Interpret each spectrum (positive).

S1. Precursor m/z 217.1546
large, above 25% of base peak: [100.0762 [C5H10NO+ (C5H11NO2 lost)] 154.1227 [C9H16NO+ (CH5NO2 lost)] 200.1283 [C10H18NO3+ (NH3 lost)] 217.1544 [precursor]]
medium, 5-25%: [116.0709 [C5H10NO2+ (C5H11NO lost)] 118.0866 [C5H12NO2+ (C5H9NO lost)]]
small, below 5%: [84.0815 [C5H10N+ (C5H11NO3 lost)]]
Assignment: Ion C10H21N2O3+, likely [M+H]+ of C10H20N2O3; structure open. Class: Carboxylic acids and derivatives. Retention 1.0 min.
Chance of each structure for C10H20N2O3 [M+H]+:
- 15% 2-(5-aminopentanoylamino)-3-methylbutanoic acid, CC(C)C(NC(=O)CCCCN)C(=O)O
- 85% none of these

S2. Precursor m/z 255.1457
large, above 25% of base peak: [195.1130 [C10H15N2O2+ (CH4N2O lost)] 238.1187 [C11H16N3O3+ (NH3 lost)]]
medium, 5-25%: [123.0556 [C6H7N2O+ (C5H12N2O2 lost)] 167.1181 [C9H15N2O+ (C2H4N2O2 lost)] 196.1162]
small, below 5%: [98.0605 196.0969 [C10H14NO3+ (CH5N3 lost)] 255.1455 [precursor]]
Assignment: Ion C11H19N4O3+, likely [M+H]+ of C11H18N4O3; structure open. Retention 1.0 min.
Chance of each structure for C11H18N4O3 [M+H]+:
- 22% NC(=O)NCCCC1NC(=O)C2CCCN2C1=O (in silico)
- 78% none of these

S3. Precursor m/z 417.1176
large, above 25% of base peak: [132.0572 [C9H8O+•] 161.0599 [C10H9O2+] 192.0782 [C11H12O3+•] 367.0810 [C20H15O7+ (CH6O2 lost)]]
medium, 5-25%: [131.0494 [C9H7O+] 160.0520 [C10H8O2+•] 161.0232 [C9H5O3+] 175.0760 [C11H11O2+] 180.0777 191.0707 [C11H11O3+] 207.0289 [C10H7O5+] 305.7090 305.7407 417.1173 [precursor]]
Assignment: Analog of Cleomiscosin A (COc1cc(C2Oc3c(OC)cc4ccc(=O)oc4c3OC2CO)ccc1O); mass difference +30.0106, +CH2O. Likely C21H20O9, observed as [M+H]+. The scaffold is a hypothesis. Retention 6.1 min.

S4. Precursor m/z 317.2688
large, above 25% of base peak: [81.0705 [C6H9+] 83.0862 [C6H11+] 95.0861 [C7H11+] 97.1017 [C7H13+] 109.1017 [C8H13+] 111.1173 [C8H15+] 121.1013 [C9H13+ (C9H24O4 lost)] 123.1170 [C9H15+ (C9H22O4 lost)] 133.1012 [C10H13+ (C8H24O4 lost)] 135.1170 [C10H15+ (C8H22O4 lost)] 149.1323 [C11H17+ (C7H20O4 lost)] 245.2265 [C18H29+ (H8O4 lost)] 263.2371 [C18H31O+ (3 H2O lost)] 281.2479 [C18H33O2+ (2 H2O lost)]]
Assignment: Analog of 8-hydroxy-8-(3-octyloxiran-2-yl)octanoic acid (CCCCCCCCC1OC1C(O)CCCCCCC(=O)O); mass difference +2.0157, +H2. Ion C18H37O4+, neutral C18H36O4. Likely change: two more hydrogens (a reduced form). Treat the relationship as a lead only. Retention 7.3 min.

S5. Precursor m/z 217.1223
large, above 25% of base peak: [91.0548 [C7H7+ (C7H10O2 lost)] 93.0704 [C7H9+ (C7H8O2 lost)] 111.0807 [C7H11O+ (C7H6O lost)] 129.0700 [C10H9+ (C4H8O2 lost)] 139.0755 [C8H11O2+ (C6H6 lost)] 217.1224 [precursor]]
medium, 5-25%: [95.0861 [C7H11+ (C7H6O2 lost)] 105.0703 [C8H9+ (C6H8O2 lost)] 117.0702 [C9H9+ (C5H8O2 lost)] 131.0853 [C10H11+ (C4H6O2 lost)] 143.0858 [C11H11+ (C3H6O2 lost)] 171.1169 [C13H15+ (CH2O2 lost)]]
small, below 5%: [95.0495 [C6H7O+ (C8H10O lost)] 121.0646 [C8H9O+ (C6H8O lost)]]
Assignment: Ion formula C14H17O2+; adduct and structure open. Retention 7.5 min.

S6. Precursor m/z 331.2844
large, above 25% of base peak: [81.0705 [C6H9+] 83.0862 [C6H11+] 95.0861 [C7H11+] 97.1017 [C7H13+] 109.1016 [C8H13+] 111.1174 [C8H15+] 121.1016 [C9H13+] 133.1012 [C10H13+ (C9H26O4 lost)] 135.1167 [C10H15+ (C9H24O4 lost)] 149.1326 [C11H17+ (C8H22O4 lost)] 163.1481 [C12H19+ (C7H20O4 lost)] 245.2264 [C18H29+ (CH10O4 lost)] 263.2369 [C18H31O+ (CH8O3 lost)] 281.2475 [C18H33O2+ (CH6O2 lost)]]
Assignment: Ion C19H39O4+, likely [M+H]+ of C19H38O4; structure open. Retention 7.7 min.
Chance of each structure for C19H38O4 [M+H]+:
- 17% methyl 10,18-dihydroxyoctadecanoate, COC(=O)CCCCCCCCC(O)CCCCCCCCO
- 16% methyl 9,18-dihydroxyoctadecanoate, COC(=O)CCCCCCCC(O)CCCCCCCCCO
- 6% methyl 9,10-dihydroxyoctadecanoate, CCCCCCCCC(O)C(O)CCCCCCCC(=O)OC
- 61% none of these

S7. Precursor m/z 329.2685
large, above 25% of base peak: [81.0706 [C6H9+] 95.0861 [C7H11+] 109.1016 [C8H13+] 261.2216 [C18H29O+ (CH8O3 lost)] 279.2319 [C18H31O2+ (CH6O2 lost)]]
medium, 5-25%: [93.0708 [C7H9+] 107.0863 [C8H11+] 121.1019 [C9H13+] 123.1176 [C9H15+] 149.1329 [C11H17+ (C8H20O4 lost)] 243.2113 [C18H27+ (CH10O4 lost)] 297.2421 [C18H33O3+ (CH4O lost)] 305.7267 305.7578]
Assignment: Ion C19H37O4+, likely [M+H]+ of C19H36O4; structure open. Retention 7.8 min.

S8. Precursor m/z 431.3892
large, above 25% of base peak: [149.0963 [C10H13O+] 189.1275 [C13H17O+]]
medium, 5-25%: [151.0753 [C9H11O2+] 165.0912 [C10H13O2+] 175.1117 [C12H15O+] 203.1435 [C14H19O+] 413.3780 [C29H49O+ (H2O lost)] 431.3846 [precursor]]
small, below 5%: [164.0833 166.0940]
Assignment: Ion formula C29H51O2+; adduct and structure open. Retention 8.5 min.

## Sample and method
Source: Mus musculus
Acquired on: Q Exactive
Extract: methanol-water (4:1)
Time: day 8
Health: healthy
Material: feces
Method: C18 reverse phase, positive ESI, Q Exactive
Treatment: iron-deficient diet
Dataset: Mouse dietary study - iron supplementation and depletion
